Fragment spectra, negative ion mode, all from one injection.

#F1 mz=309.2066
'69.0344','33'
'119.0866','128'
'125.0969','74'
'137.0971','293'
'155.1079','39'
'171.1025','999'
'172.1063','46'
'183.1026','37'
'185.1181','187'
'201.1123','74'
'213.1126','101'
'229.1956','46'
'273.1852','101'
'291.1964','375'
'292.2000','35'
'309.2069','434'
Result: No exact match. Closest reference: FA 18:2;O3 ([M-H]- 327.2177), shifted by -18.0106 (-H2O). Ion formula C18H29O4-. Treat the relationship as a lead only. CE 27.5.
Fragment ions: 69.0344 = C4H5O-; 119.0866 = C9H11-; 125.0969 = C8H13O-; 137.0971 = C9H13O-; 155.1079 = C9H15O2-; 171.1025 = C9H15O3-; 183.1026 = C10H15O3-; 185.1181 = C10H17O3-; 273.1852 = C18H25O2- loss of 2 H2O; 291.1964 = C18H27O3- loss of H2O; 309.2069 = precursor

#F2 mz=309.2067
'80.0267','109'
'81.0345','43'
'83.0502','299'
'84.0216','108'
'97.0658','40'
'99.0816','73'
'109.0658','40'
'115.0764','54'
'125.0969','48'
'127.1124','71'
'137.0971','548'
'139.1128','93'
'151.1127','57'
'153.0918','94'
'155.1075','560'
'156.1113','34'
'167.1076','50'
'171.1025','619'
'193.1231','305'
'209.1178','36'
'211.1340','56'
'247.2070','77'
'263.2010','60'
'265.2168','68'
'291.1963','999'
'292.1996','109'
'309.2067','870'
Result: Composition C18H29O4-; not identified further. Estimated probability 1.00. CE 27.5.
Fragment ions: 80.0267 = C5H4O-•; 81.0345 = C5H5O-; 83.0502 = C5H7O-; 97.0658 = C6H9O-; 99.0816 = C6H11O-; 109.0658 = C7H9O-; 115.0764 = C6H11O2-; 125.0969 = C8H13O-; 127.1124 = C8H15O-; 137.0971 = C9H13O-; 139.1128 = C9H15O-; 151.1127 = C10H15O-; 153.0918 = C9H13O2-; 155.1075 = C9H15O2-; 167.1076 = C10H15O2-; 171.1025 = C9H15O3-; 193.1231 = C12H17O2-; 211.1340 = C12H19O3- loss of C6H10O; 247.2070 = C17H27O- loss of CH2O3; 263.2010 = C17H27O2- loss of CH2O2; 265.2168 = C17H29O2- loss of CO2; 291.1963 = C18H27O3- loss of H2O; 309.2067 = precursor

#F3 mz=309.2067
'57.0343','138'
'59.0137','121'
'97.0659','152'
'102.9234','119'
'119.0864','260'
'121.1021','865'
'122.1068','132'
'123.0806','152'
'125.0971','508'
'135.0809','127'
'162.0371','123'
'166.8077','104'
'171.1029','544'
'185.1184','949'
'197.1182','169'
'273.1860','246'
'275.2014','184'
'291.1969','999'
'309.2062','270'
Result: Composition C18H29O4-; not identified further. Estimated probability 1.00. CE 27.5.
Fragment ions: 57.0343 = C3H5O-; 59.0137 = C2H3O2-; 97.0659 = C6H9O-; 119.0864 = C9H11-; 121.1021 = C9H13-; 125.0971 = C8H13O-; 135.0809 = C9H11O-; 171.1029 = C9H15O3-; 185.1184 = C10H17O3-; 197.1182 = C11H17O3-; 273.1860 = C18H25O2- loss of 2 H2O; 291.1969 = C18H27O3- loss of H2O; 309.2062 = precursor

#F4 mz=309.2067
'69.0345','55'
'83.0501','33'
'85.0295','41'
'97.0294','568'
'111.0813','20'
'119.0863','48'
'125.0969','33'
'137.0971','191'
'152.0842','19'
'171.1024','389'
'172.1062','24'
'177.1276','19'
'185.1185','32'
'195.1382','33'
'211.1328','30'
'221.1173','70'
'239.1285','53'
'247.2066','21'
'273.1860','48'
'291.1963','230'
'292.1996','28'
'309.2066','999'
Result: Composition C18H29O4-; not identified further. Estimated probability 1.00. CE 27.5.
Fragment ions: 69.0345 = C4H5O-; 83.0501 = C5H7O-; 85.0295 = C4H5O2-; 97.0294 = C5H5O2-; 119.0863 = C9H11-; 125.0969 = C8H13O-; 137.0971 = C9H13O-; 171.1024 = C9H15O3-; 185.1185 = C10H17O3-; 239.1285 = C13H19O4- loss of C5H10; 273.1860 = C18H25O2- loss of 2 H2O; 291.1963 = C18H27O3- loss of H2O; 309.2066 = precursor

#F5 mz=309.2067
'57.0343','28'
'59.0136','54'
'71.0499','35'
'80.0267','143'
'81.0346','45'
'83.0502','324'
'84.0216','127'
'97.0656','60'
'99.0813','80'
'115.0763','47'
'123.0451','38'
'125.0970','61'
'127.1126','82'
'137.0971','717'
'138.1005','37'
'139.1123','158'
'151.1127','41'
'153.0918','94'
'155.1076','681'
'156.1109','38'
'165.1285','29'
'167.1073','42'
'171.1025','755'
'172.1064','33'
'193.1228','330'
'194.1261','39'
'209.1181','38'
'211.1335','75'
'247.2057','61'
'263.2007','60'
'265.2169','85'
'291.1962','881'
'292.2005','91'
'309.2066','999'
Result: Composition C18H29O4-; not identified further. Estimated probability 1.00. CE 27.5.
Fragment ions: 59.0136 = C2H3O2-; 80.0267 = C5H4O-•; 81.0346 = C5H5O-; 83.0502 = C5H7O-; 97.0656 = C6H9O-; 99.0813 = C6H11O-; 115.0763 = C6H11O2-; 123.0451 = C7H7O2-; 125.0970 = C8H13O-; 127.1126 = C8H15O-; 137.0971 = C9H13O-; 139.1123 = C9H15O-; 151.1127 = C10H15O-; 153.0918 = C9H13O2-; 155.1076 = C9H15O2-; 167.1073 = C10H15O2-; 171.1025 = C9H15O3-; 193.1228 = C12H17O2-; 209.1181 = C12H17O3-; 211.1335 = C12H19O3- loss of C6H10O; 265.2169 = C17H29O2- loss of CO2; 291.1962 = C18H27O3- loss of H2O; 309.2066 = precursor

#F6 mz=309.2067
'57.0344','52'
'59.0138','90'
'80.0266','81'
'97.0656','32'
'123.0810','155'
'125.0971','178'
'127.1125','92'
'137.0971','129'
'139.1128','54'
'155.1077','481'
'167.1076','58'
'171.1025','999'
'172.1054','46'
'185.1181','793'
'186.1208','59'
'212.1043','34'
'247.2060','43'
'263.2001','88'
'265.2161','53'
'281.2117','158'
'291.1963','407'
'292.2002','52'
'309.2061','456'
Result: Composition C18H29O4-; not identified further. Estimated probability 1.00. CE 27.5.
Fragment ions: 57.0344 = C3H5O-; 59.0138 = C2H3O2-; 123.0810 = C8H11O-; 125.0971 = C8H13O-; 127.1125 = C8H15O-; 137.0971 = C9H13O-; 139.1128 = C9H15O-; 155.1077 = C9H15O2-; 167.1076 = C10H15O2-; 171.1025 = C9H15O3-; 185.1181 = C10H17O3-; 281.2117 = C17H29O3- loss of CO; 291.1963 = C18H27O3- loss of H2O; 309.2061 = precursor

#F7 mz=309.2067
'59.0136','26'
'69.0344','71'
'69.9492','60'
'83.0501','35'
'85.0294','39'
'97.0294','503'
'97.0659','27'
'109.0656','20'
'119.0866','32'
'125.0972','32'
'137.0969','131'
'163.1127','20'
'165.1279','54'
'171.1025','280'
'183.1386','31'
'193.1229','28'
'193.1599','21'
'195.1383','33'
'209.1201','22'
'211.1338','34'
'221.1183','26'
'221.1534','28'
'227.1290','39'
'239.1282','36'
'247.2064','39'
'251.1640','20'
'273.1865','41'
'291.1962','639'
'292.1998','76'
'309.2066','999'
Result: Composition C18H29O4-; not identified further. Estimated probability 1.00. CE 27.5.
Fragment ions: 59.0136 = C2H3O2-; 69.0344 = C4H5O-; 83.0501 = C5H7O-; 85.0294 = C4H5O2-; 97.0294 = C5H5O2-; 97.0659 = C6H9O-; 119.0866 = C9H11-; 125.0972 = C8H13O-; 137.0969 = C9H13O-; 165.1279 = C11H17O-; 171.1025 = C9H15O3-; 183.1386 = C11H19O2-; 193.1229 = C12H17O2-; 211.1338 = C12H19O3- loss of C6H10O; 221.1183 = C13H17O3- loss of C5H12O; 227.1290 = C12H19O4- loss of C6H10; 247.2064 = C17H27O- loss of CH2O3; 273.1865 = C18H25O2- loss of 2 H2O; 291.1962 = C18H27O3- loss of H2O; 309.2066 = precursor

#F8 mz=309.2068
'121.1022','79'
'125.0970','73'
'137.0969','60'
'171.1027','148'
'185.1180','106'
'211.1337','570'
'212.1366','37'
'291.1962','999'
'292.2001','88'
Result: Composition C18H29O4-; not identified further. Class: Fatty Acyls. Estimated probability 1.00. CE 27.5.
Fragment ions: 121.1022 = C9H13-; 125.0970 = C8H13O-; 137.0969 = C9H13O-; 171.1027 = C9H15O3-; 185.1180 = C10H17O3-; 211.1337 = C12H19O3- loss of C6H10O; 291.1962 = C18H27O3- loss of H2O

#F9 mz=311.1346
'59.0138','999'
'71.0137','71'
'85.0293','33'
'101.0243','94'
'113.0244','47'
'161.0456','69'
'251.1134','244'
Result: Composition C12H23O9-; not identified further. Estimated probability 1.00. CE 27.5.
Fragment ions: 59.0138 = C2H3O2-; 71.0137 = C3H3O2-; 101.0243 = C4H5O3-; 113.0244 = C5H5O3-; 161.0456 = C6H9O5-; 251.1134 = C10H19O7- loss of C2H4O2

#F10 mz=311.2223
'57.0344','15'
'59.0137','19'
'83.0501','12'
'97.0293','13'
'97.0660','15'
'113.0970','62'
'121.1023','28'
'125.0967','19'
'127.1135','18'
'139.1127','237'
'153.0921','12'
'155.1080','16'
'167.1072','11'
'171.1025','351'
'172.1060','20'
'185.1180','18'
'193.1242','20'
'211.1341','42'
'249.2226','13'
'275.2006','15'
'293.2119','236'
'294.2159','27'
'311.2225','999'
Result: Composition C18H31O4-; not identified further. Estimated probability 1.00. CE 27.5.
Fragment ions: 57.0344 = C3H5O-; 59.0137 = C2H3O2-; 97.0660 = C6H9O-; 113.0970 = C7H13O-; 121.1023 = C9H13-; 125.0967 = C8H13O-; 127.1135 = C8H15O-; 139.1127 = C9H15O-; 155.1080 = C9H15O2-; 171.1025 = C9H15O3-; 185.1180 = C10H17O3-; 193.1242 = C12H17O2-; 211.1341 = C12H19O3-; 293.2119 = C18H29O3- loss of H2O; 311.2225 = precursor

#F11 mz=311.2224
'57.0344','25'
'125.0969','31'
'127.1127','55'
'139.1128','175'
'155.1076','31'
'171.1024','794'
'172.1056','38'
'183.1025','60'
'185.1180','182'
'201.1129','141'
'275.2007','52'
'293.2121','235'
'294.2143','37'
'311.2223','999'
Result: Composition C18H31O4-; not identified further. Estimated probability 1.00. CE 27.5.
Fragment ions: 127.1127 = C8H15O-; 139.1128 = C9H15O-; 171.1024 = C9H15O3-; 183.1025 = C10H15O3-; 185.1180 = C10H17O3-; 201.1129 = C10H17O4-; 293.2121 = C18H29O3- loss of H2O; 311.2223 = precursor

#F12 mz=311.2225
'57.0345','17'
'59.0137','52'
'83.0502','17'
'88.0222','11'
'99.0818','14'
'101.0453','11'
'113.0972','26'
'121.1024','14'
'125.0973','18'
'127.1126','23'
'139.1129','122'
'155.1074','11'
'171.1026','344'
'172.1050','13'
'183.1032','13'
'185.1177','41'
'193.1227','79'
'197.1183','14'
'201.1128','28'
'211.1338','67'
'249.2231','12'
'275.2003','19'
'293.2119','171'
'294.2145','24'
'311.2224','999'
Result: Composition C18H31O4-; not identified further. Estimated probability 1.00. CE 27.5.
Fragment ions: 57.0345 = C3H5O-; 59.0137 = C2H3O2-; 83.0502 = C5H7O-; 99.0818 = C6H11O-; 113.0972 = C7H13O-; 121.1024 = C9H13-; 125.0973 = C8H13O-; 127.1126 = C8H15O-; 139.1129 = C9H15O-; 171.1026 = C9H15O3-; 185.1177 = C10H17O3-; 197.1183 = C11H17O3-; 201.1128 = C10H17O4-; 211.1338 = C12H19O3-; 293.2119 = C18H29O3- loss of H2O; 311.2224 = precursor

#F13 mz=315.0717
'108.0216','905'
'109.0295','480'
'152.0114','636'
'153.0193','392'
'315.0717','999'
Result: Likely formula C13H16O9 ([M-H]-, ion C13H15O9-). Estimated probability 1.00. CE 27.5.
Structure candidates for C13H16O9 [M-H]-, most likely first: gentisic acid 5-O-beta-glucoside, O=C(O)c1cc(OC2OC(CO)C(O)C(O)C2O)ccc1O: 0.15; Protocatechuic acid 4-O-beta-glucoside, O=C(O)c1ccc(OC2OC(CO)C(O)C(O)C2O)c(O)c1: 0.04; 2,3-dihydroxybenzoic acid 3-O-glucoside, O=C(O)c1cccc(OC2OC(CO)C(O)C(O)C2O)c1O: 0.03; 2,5-dihydroxybenzoic acid 2-O-glucoside, O=C(O)c1cc(O)ccc1OC1OC(CO)C(O)C(O)C1O: 0.03; other: 0.75
Fragment ions: 108.0216 = C6H4O2-•; 109.0295 = C6H5O2-; 152.0114 = C7H4O4-•; 153.0193 = C7H5O4-; 315.0717 = precursor

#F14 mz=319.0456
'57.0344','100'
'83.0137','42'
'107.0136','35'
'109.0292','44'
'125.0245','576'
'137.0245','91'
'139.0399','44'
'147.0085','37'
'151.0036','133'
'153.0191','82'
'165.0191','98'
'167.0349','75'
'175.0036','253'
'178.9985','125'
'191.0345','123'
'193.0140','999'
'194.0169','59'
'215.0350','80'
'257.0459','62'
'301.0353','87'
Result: Composition C15H11O8-; not identified further. Estimated probability 1.00. CE 27.5.
Fragment ions: 57.0344 = C3H5O-; 83.0137 = C4H3O2-; 109.0292 = C6H5O2-; 125.0245 = C6H5O3-; 137.0245 = C7H5O3-; 139.0399 = C7H7O3-; 153.0191 = C7H5O4-; 165.0191 = C8H5O4-; 167.0349 = C8H7O4-; 191.0345 = C10H7O4-; 193.0140 = C9H5O5-; 215.0350 = C12H7O4-; 257.0459 = C14H9O5- loss of CH2O3; 301.0353 = C15H9O7- loss of H2O

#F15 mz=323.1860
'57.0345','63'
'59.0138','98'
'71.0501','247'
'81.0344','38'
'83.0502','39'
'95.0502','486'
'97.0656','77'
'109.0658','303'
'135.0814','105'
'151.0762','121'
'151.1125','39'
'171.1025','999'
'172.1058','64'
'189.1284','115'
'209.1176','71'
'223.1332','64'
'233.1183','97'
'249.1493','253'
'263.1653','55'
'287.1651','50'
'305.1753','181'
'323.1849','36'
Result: Composition C18H27O5-; not identified further. Estimated probability 1.00. CE 27.5.
Fragment ions: 57.0345 = C3H5O-; 59.0138 = C2H3O2-; 71.0501 = C4H7O-; 95.0502 = C6H7O-; 97.0656 = C6H9O-; 109.0658 = C7H9O-; 135.0814 = C9H11O-; 151.0762 = C9H11O2-; 171.1025 = C9H15O3-; 189.1284 = C13H17O-; 233.1183 = C14H17O3- loss of C4H10O2; 249.1493 = C15H21O3- loss of C3H6O2; 263.1653 = C16H23O3- loss of C2H4O2; 287.1651 = C18H23O3- loss of 2 H2O; 305.1753 = C18H25O4- loss of H2O; 323.1849 = precursor

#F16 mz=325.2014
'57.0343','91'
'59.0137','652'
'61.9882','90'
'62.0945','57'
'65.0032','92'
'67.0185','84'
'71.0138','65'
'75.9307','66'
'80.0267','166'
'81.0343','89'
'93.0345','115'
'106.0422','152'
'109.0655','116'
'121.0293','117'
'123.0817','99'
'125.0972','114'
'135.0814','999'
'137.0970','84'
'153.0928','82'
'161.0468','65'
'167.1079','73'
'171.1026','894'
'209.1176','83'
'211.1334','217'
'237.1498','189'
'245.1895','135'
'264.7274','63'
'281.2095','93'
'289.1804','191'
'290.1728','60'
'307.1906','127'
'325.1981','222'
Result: Ion C18H29O5-; neutral C18H30O5, RDBE 4; structure open. CE 27.5.
Fragment ions: 57.0343 = C3H5O-; 59.0137 = C2H3O2-; 65.0032 = C4HO-; 67.0185 = C4H3O-; 71.0138 = C3H3O2-; 80.0267 = C5H4O-•; 81.0343 = C5H5O-; 93.0345 = C6H5O-; 106.0422 = C7H6O-•; 109.0655 = C7H9O-; 121.0293 = C7H5O2-; 123.0817 = C8H11O-; 125.0972 = C8H13O-; 135.0814 = C9H11O-; 137.0970 = C9H13O-; 153.0928 = C9H13O2-; 161.0468 = C6H9O5-; 167.1079 = C10H15O2-; 171.1026 = C9H15O3-; 211.1334 = C12H19O3-; 237.1498 = C14H21O3- loss of C4H8O2; 289.1804 = C18H25O3- loss of 2 H2O

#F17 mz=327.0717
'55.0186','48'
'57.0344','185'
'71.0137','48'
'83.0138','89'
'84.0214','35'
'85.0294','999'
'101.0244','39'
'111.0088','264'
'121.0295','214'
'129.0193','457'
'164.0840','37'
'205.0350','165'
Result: Likely formula C14H16O9 ([M-H]-, ion C14H15O9-). Estimated probability 0.99. CE 27.5.
Fragment ions: 55.0186 = C3H3O-; 57.0344 = C3H5O-; 71.0137 = C3H3O2-; 83.0138 = C4H3O2-; 85.0294 = C4H5O2-; 111.0088 = C5H3O3-; 121.0295 = C7H5O2-; 129.0193 = C5H5O4-; 205.0350 = C7H9O7-

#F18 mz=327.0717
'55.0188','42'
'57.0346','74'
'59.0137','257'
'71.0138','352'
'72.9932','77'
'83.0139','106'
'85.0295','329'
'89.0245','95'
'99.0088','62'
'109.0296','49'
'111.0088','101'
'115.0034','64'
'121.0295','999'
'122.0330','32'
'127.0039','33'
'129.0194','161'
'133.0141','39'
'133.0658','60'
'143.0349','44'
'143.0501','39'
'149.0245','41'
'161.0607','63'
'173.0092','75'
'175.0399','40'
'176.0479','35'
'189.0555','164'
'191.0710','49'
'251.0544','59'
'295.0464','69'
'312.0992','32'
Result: Likely formula C14H16O9 ([M-H]-, ion C14H15O9-). Estimated probability 0.99. CE 27.5.
Structure candidates for C14H16O9 [M-H]-, most likely first: COC(=O)C(OC(=O)c1ccccc1)C(O)C(O)C(O)C(=O)O (in silico): 0.13; other: 0.87
Fragment ions: 55.0188 = C3H3O-; 57.0346 = C3H5O-; 59.0137 = C2H3O2-; 71.0138 = C3H3O2-; 72.9932 = C2HO3-; 83.0139 = C4H3O2-; 85.0295 = C4H5O2-; 89.0245 = C3H5O3-; 99.0088 = C4H3O3-; 109.0296 = C6H5O2-; 111.0088 = C5H3O3-; 115.0034 = C4H3O4-; 121.0295 = C7H5O2-; 129.0194 = C5H5O4-; 133.0658 = C9H9O-; 143.0349 = C6H7O4-; 149.0245 = C8H5O3-; 161.0607 = C10H9O2-; 173.0092 = C6H5O6-; 175.0399 = C10H7O3-; 189.0555 = C11H9O3-; 191.0710 = C11H11O3-; 295.0464 = C13H11O8- loss of CH4O

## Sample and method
Study organism: Salix chienii
Mass spectrometer: Q Exactive
Study: Reference metabolome of Salix chienii, several tissues, redundant spectra removed
